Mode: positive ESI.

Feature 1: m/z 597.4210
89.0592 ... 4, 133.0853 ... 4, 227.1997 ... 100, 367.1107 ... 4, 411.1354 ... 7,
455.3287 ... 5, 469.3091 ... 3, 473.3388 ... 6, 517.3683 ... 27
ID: C30H61O11+; most likely C30H60O11 as [M+H]+. No structure assigned. It comes off at 9.8 min.
Structure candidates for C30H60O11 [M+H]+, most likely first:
  CCCCCCCCCCCC(=O)OCCOCCOCCOCCOCCOCCOCCOCCOCCO: 0.50
  something else: 0.50
Assigned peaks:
  89.0592: C4H9O2+
  227.1997: C14H27O2+

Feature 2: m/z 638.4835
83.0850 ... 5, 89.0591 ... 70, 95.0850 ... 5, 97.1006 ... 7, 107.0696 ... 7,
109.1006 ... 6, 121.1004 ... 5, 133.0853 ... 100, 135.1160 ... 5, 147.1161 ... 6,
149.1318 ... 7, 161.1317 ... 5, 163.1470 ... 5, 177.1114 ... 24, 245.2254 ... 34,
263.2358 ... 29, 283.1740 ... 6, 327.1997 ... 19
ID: C33H68NO10+; most likely C33H64O10 as [M+NH4]+. No structure assigned. It comes off at 10.3 min.
Assigned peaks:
  83.0850: C6H11+
  89.0591: C4H9O2+
  95.0850: C7H11+
  97.1006: C7H13+
  107.0696: C4H11O3+
  109.1006: C8H13+
  121.1004: C9H13+
  135.1160: C10H15+
  147.1161: C11H15+
  149.1318: C11H17+
  161.1317: C12H17+
  163.1470: C12H19+
  177.1114: C8H17O4+
  245.2254: C18H29+
  263.2358: C18H31O+
  283.1740: C12H27O7+
  327.1997: C14H31O8+

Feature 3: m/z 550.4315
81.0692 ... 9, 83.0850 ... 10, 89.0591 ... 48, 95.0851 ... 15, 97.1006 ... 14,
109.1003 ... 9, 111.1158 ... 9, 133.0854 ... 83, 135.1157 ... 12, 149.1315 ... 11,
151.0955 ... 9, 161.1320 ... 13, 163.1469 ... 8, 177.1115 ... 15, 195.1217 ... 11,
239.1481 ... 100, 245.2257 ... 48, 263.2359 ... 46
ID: C29H60NO8+; most likely C29H56O8 as [M+NH4]+. No structure assigned. It comes off at 10.3 min.
Assigned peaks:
  81.0692: C6H9+
  83.0850: C6H11+
  95.0851: C7H11+
  97.1006: C7H13+
  109.1003: C8H13+
  111.1158: C8H15+
  135.1157: C10H15+
  149.1315: C11H17+
  151.0955: C6H15O4+
  161.1320: C12H17+
  163.1469: C12H19+
  195.1217: C8H19O5+
  239.1481: C10H23O6+
  245.2257: C18H29+
  263.2359: C18H31O+

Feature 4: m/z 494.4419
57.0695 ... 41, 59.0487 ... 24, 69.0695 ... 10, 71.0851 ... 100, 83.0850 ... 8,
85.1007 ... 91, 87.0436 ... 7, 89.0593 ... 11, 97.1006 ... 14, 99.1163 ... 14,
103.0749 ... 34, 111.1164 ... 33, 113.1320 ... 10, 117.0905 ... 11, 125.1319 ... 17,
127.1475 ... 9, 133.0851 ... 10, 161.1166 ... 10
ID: C27H60NO6+; most likely C27H56O6 as [M+NH4]+. No structure assigned. Class: Organooxygen compounds. It comes off at 11.1 min.
Structure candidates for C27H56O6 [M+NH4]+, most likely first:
  CCCCCCCCCCCCOCC(C)OCC(C)OCC(C)OCC(C)OCC(C)O (in silico): 0.19
  CCCCCCCCCCCCOC(C)COC(C)COC(C)COC(C)COC(C)CO: 0.12
  something else: 0.69
Assigned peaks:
  57.0695: C4H9+
  59.0487: C3H7O+
  69.0695: C5H9+
  71.0851: C5H11+
  83.0850: C6H11+
  85.1007: C6H13+
  87.0436: C4H7O2+
  97.1006: C7H13+
  99.1163: C7H15+
  103.0749: C5H11O2+
  111.1164: C8H15+
  113.1320: C8H17+
  117.0905: C6H13O2+
  125.1319: C9H17+
  127.1475: C9H19+
  161.1166: C8H17O3+

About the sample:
Source given for the study: environmental samples
Mass spectrometer: LTQ Orbitrap Elite
This injection: material: seawater or river water; latitude and longitude as deposited: 32.87 N, 117.26 W; method: LC-MS/MS positive mode, LTQ Orbitrap Elite; setting: pier ocean water; extract: PPL solid-phase extraction
Project: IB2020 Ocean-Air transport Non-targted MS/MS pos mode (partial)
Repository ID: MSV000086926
